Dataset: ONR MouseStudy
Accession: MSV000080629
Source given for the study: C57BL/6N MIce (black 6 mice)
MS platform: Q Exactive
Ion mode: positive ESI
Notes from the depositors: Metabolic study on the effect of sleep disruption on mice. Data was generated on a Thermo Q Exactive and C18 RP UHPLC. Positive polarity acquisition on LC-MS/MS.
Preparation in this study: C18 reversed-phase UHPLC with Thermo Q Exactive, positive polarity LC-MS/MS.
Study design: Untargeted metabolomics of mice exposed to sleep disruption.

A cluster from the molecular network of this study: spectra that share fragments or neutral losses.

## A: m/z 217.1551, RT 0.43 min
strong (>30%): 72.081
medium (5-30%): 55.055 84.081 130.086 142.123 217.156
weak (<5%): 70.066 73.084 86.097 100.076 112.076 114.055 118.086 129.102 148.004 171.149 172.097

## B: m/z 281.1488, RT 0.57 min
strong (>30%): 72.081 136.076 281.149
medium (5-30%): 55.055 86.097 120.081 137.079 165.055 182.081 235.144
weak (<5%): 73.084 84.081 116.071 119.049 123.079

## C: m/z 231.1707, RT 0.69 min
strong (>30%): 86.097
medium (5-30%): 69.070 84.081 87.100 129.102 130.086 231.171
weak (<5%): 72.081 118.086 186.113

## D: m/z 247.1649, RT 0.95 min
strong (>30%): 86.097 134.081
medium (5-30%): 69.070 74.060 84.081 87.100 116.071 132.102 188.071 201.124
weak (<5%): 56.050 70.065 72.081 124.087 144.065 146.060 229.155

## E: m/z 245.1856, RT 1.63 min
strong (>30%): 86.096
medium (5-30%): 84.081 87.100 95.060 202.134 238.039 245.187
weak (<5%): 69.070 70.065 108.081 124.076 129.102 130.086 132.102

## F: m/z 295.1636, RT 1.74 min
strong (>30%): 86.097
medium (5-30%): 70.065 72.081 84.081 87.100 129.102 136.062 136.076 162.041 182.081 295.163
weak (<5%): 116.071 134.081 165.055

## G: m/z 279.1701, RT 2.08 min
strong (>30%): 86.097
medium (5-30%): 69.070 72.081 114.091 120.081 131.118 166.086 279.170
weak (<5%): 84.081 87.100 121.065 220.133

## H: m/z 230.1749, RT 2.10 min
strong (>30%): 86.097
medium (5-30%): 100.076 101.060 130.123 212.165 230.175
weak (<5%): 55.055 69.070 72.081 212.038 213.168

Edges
E vs C: delta m/z 14.015, +CH2
C vs A: delta m/z 14.016, +CH2
F vs C: delta m/z 63.993, +C4O
C vs H: delta m/z 0.996, +N -CH
F vs D: delta m/z 47.999, +C4
F vs B: delta m/z 14.015, +CH2
F vs G: delta m/z 15.993, +O

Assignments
E: Formula C12H24N2O3, ion [M+H]+. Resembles Leucylleucine (CC(C)CC(N)C(=O)NC(CC(C)C)C(=O)O) but not peak for peak; possibly an isomer. Could also be H-Leu-Ile-OH (CCC(C)C(NC(=O)C(N)CC(C)C)C(=O)O).
C: Ion C11H23N2O3+, likely [M+H]+ of C11H22N2O3; structure open.
A: Ion C10H21N2O3+, likely [M+H]+ of C10H20N2O3; structure open.
F: Composition C15H23N2O4+; not identified further. Likely class: Carboxylic acids and derivatives.
H: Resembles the [M+H]+ spectrum of 3-hydroxypentanoyl leucine (CCC(O)CC(=O)NC(CC(C)C)C(=O)O, m/z 232.1543); the precursor differs by +CH2 -O. That gives C12H23NO3 ([M+H]+). The link is tentative.
D: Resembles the [M+H]+ spectrum of Leu-met (CSCCC(NC(=O)C(N)CC(C)C)C(=O)O, m/z 263.1424); the precursor differs by +O -S. Ion C11H23N2O4+, neutral C11H22N2O4. The formula is firmer than the structure.
B: Fragments: 235.144 C13H19N2O2+, 182.081 C9H12NO3+, 165.055 C9H9O3+, 136.076 C8H10NO+, 86.097 C5H12N+, 72.081 C4H10N+. Composition C14H21N2O4+; not identified further. Estimated probability 1.00.
G: Level 3: related to the [M+H]+ ion of Ile-Tyr, CCC(C)C(N)C(=O)NC(Cc1ccc(O)cc1)C(=O)O, with -O (-15.9949 Da). That gives C15H22N2O3 ([M+H]+). The link is tentative.
